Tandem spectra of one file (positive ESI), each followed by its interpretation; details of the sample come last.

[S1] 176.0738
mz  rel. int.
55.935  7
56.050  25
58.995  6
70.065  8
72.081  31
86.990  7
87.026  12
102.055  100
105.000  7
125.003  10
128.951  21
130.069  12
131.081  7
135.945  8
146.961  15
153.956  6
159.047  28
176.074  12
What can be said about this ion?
Ion C7H14NO2S+, likely [M+H]+ of C7H13NO2S; structure open. It comes off at 40 s.
Annotated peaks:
m/z 56.050 C3H6N+
m/z 58.995 C2H3S+
m/z 70.065 C4H8N+
m/z 72.081 C4H10N+
m/z 86.990 C3H3OS+
m/z 87.026 C4H7S+
m/z 102.055 C4H8NO2+
m/z 105.000 C3H5O2S+
m/z 130.069 C6H12NS+
m/z 159.047 C7H11O2S+
m/z 176.074 precursor

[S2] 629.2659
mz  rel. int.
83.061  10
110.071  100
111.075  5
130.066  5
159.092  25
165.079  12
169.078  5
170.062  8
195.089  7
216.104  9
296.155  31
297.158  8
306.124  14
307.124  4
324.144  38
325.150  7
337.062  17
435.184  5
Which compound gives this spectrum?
Ion C28H37N8O9+, likely [M+H]+ of C28H36N8O9; structure open. Class: Polypeptides. It comes off at 36 s.
Possible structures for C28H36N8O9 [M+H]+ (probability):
CC(NC(=O)C(CO)NC(=O)C(CCC(=O)O)NC(=O)C(Cc1c[nH]c2ccccc12)NC(=O)C(N)Cc1cnc[nH]1)C(=O)O (in silico) 18%
not listed 82%
Annotated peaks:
m/z 83.061 C4H7N2+
m/z 110.071 C5H8N3+
m/z 159.092 C10H11N2+
m/z 165.079 C9H11NO2+•

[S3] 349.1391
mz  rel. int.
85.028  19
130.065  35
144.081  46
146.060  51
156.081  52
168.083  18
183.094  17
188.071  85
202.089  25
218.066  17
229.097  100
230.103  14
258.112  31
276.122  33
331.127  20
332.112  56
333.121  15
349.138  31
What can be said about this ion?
Level 3: related to the [M+H]+ ion of 1-beta-D-Glucopyranosyl-L-tryptophan, NC(Cc1cn(C2OC(CO)C(O)C(O)C2O)c2ccccc12)C(=O)O, with -H2O (-18.0106 Da). Ion formula C17H21N2O6+. The link is tentative. It comes off at 42 s.
Annotated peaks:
m/z 85.028 C4H5O2+
m/z 130.065 C9H8N+
m/z 144.081 C10H10N+
m/z 146.060 C9H8NO+
m/z 156.081 C11H10N+
m/z 188.071 C11H10NO2+
m/z 218.066 C8H12NO6+
m/z 229.097 C13H13N2O2+
m/z 258.112 C15H16NO3+
m/z 276.122 C15H18NO4+
m/z 332.112 C17H18NO6+
m/z 349.138 precursor

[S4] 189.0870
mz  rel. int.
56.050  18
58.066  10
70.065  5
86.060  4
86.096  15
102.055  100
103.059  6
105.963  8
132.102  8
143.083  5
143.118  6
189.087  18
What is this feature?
Composition C7H13N2O4+; not identified further. May be an in-source fragment. It comes off at 33 s.
Annotated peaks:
m/z 56.050 C3H6N+
m/z 58.066 C3H8N+
m/z 70.065 C4H8N+
m/z 86.060 C4H8NO+
m/z 86.096 C5H12N+
m/z 102.055 C4H8NO2+
m/z 189.087 precursor

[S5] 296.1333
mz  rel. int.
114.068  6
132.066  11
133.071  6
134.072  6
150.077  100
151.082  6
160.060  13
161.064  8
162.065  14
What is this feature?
Unassigned. It comes off at 39 s.

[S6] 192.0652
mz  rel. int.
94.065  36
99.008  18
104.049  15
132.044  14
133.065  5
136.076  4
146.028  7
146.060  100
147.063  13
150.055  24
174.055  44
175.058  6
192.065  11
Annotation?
Composition C10H10NO3+; not identified further. It comes off at 29 s.
Annotated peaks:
m/z 94.065 C6H8N+
m/z 99.008 C4H3O3+
m/z 104.049 C7H6N+
m/z 132.044 C8H6NO+
m/z 133.065 C9H9O+
m/z 136.076 C8H10NO+
m/z 146.060 C9H8NO+
m/z 150.055 C8H8NO2+
m/z 174.055 C10H8NO2+
m/z 192.065 precursor

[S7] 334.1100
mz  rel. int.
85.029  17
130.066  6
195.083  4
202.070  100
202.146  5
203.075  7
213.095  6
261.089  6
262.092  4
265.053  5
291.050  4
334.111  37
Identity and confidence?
Unknown. It comes off at 34 s.

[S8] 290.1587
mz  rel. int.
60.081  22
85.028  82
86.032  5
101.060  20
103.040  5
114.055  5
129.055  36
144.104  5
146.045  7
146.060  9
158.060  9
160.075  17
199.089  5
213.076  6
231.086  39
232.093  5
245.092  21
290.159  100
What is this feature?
Level 3: CAR 6:1;O2 | C13H23NO6 | [M+H]+. Only the carbons, unsaturation and extra oxygens of the chain are known. It comes off at 31 s.
Annotated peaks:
m/z 60.081 C3H10N+
m/z 85.028 C4H5O2+
m/z 101.060 C5H9O2+
m/z 103.040 C4H7O3+
m/z 114.055 C5H8NO2+
m/z 129.055 C6H9O3+
m/z 146.045 C5H8NO4+
m/z 146.060 C9H8NO+
m/z 158.060 C10H8NO+
m/z 160.075 C10H10NO+
m/z 213.076 C10H13O5+
m/z 231.086 C10H15O6+
m/z 290.159 precursor

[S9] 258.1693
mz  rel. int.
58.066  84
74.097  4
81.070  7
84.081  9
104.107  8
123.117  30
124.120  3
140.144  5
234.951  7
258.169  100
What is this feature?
Ion C13H24NO4+, likely [M+H]+ of C13H23NO4; structure open. It comes off at 41 s.
Possible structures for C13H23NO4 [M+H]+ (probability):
4-oxo-4-(2,2,6,6-tetramethylpiperidin-4-yl)oxybutanoic acid, CC1(C)CC(OC(=O)CCC(=O)O)CC(C)(C)N1 39%
COC(=O)CC(=O)OC1CC(C)(C)NC(C)(C)C1 7%
not listed 54%
Annotated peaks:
m/z 58.066 C3H8N+
m/z 74.097 C4H12N+
m/z 81.070 C6H9+
m/z 84.081 C5H10N+
m/z 104.107 C5H14NO+
m/z 123.117 C9H15+
m/z 140.144 C9H18N+
m/z 258.169 precursor

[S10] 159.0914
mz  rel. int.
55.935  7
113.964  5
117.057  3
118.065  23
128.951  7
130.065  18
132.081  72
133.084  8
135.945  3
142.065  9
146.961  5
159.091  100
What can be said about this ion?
Composition C10H11N2+; not identified further. It comes off at 44 s.
Annotated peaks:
m/z 118.065 C8H8N+
m/z 130.065 C9H8N+
m/z 132.081 C9H10N+
m/z 142.065 C10H8N+
m/z 159.091 precursor

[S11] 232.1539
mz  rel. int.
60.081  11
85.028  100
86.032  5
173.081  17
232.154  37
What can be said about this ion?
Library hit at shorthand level: CAR 4:0 | C11H21NO4 | [M+H]+. It comes off at 34 s.
Annotated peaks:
m/z 60.081 C3H10N+
m/z 85.028 C4H5O2+
m/z 173.081 C8H13O4+
m/z 232.154 precursor

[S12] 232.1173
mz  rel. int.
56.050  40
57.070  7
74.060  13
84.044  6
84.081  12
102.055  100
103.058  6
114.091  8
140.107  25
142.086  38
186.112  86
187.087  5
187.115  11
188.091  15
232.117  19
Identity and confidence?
Ion C10H18NO5+, likely [M+H]+ of C10H17NO5; structure open. Class: Carboxylic acids and derivatives. It comes off at 30 s.
Annotated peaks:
m/z 56.050 C3H6N+
m/z 57.070 C4H9+
m/z 74.060 C3H8NO+
m/z 84.044 C4H6NO+
m/z 84.081 C5H10N+
m/z 102.055 C4H8NO2+
m/z 114.091 C6H12NO+
m/z 140.107 C8H14NO+
m/z 142.086 C7H12NO2+
m/z 186.112 C9H16NO3+
m/z 188.091 C8H14NO4+
m/z 232.117 precursor

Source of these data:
Organism or sample type: Homo sapiens
Instrument: Q Exactive
Preparation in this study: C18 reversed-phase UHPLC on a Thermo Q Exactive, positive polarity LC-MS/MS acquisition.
Method: C18 RP-UHPLC, positive mode, Q Exactive
Material: blood plasma
Study: ONR HumanStudy
MassIVE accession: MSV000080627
